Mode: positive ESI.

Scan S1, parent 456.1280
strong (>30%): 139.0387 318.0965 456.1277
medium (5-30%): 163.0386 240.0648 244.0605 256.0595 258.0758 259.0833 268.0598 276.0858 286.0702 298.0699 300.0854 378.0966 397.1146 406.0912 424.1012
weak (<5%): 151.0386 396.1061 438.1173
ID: Best ion formula, uncertain: C23H22NO9+. Confidence 0.66. Observed at 2.4 min.
Peak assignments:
- 456.1277 C23H22NO9+ precursor
- 424.1012 C22H18NO8+ loss of CH4O
- 406.0912 C22H16NO7+ loss of CH6O2
- 397.1146 C21H19NO7+•
- 378.0966 C21H16NO6+ loss of C2H6O3
- 318.0965 C16H16NO6+ loss of C7H6O3
- 300.0854 C16H14NO5+ loss of C7H8O4
- 298.0699 C16H12NO5+ loss of C7H10O4
- 286.0702 C15H12NO5+ loss of C8H10O4
- 276.0858 C14H14NO5+ loss of C9H8O4
- 268.0598 C15H10NO4+ loss of C8H12O5
- 259.0833 C14H13NO4+•
- 258.0758 C14H12NO4+ loss of C9H10O5
- 256.0595 C14H10NO4+
- 244.0605 C13H10NO4+
- 240.0648 C14H10NO3+
- 163.0386 C9H7O3+
- 139.0387 C7H7O3+

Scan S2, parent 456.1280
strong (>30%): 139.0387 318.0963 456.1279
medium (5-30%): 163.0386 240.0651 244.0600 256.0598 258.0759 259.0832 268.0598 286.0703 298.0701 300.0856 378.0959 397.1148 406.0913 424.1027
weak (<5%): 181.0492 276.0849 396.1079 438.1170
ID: Best ion formula, uncertain: C23H22NO9+. Confidence 0.66. Observed at 2.4 min.
Peak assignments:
- 456.1279 C23H22NO9+ precursor
- 424.1027 C22H18NO8+ loss of CH4O
- 406.0913 C22H16NO7+ loss of CH6O2
- 397.1148 C21H19NO7+•
- 378.0959 C21H16NO6+ loss of C2H6O3
- 318.0963 C16H16NO6+ loss of C7H6O3
- 300.0856 C16H14NO5+ loss of C7H8O4
- 298.0701 C16H12NO5+ loss of C7H10O4
- 286.0703 C15H12NO5+ loss of C8H10O4
- 268.0598 C15H10NO4+ loss of C8H12O5
- 259.0832 C14H13NO4+•
- 258.0759 C14H12NO4+ loss of C9H10O5
- 256.0598 C14H10NO4+
- 244.0600 C13H10NO4+
- 240.0651 C14H10NO3+
- 163.0386 C9H7O3+
- 139.0387 C7H7O3+

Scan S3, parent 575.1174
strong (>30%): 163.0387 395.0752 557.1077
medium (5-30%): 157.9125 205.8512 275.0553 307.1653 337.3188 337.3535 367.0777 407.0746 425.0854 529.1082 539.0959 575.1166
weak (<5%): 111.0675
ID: The ion is C30H23O12+. Confidence 1.00. Observed at 2.5 min.
Peak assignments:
- 575.1166 C30H23O12+ precursor
- 557.1077 C30H21O11+ loss of H2O
- 539.0959 C30H19O10+ loss of 2 H2O
- 425.0854 C22H17O9+ loss of C8H6O3
- 407.0746 C22H15O8+ loss of C8H8O4
- 395.0752 C21H15O8+ loss of C9H8O4
- 275.0553 C14H11O6+
- 163.0387 C9H7O3+

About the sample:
Sample origin: Neolitsea sericea
Mass spectrometer: Orbitrap Fusion
Sample: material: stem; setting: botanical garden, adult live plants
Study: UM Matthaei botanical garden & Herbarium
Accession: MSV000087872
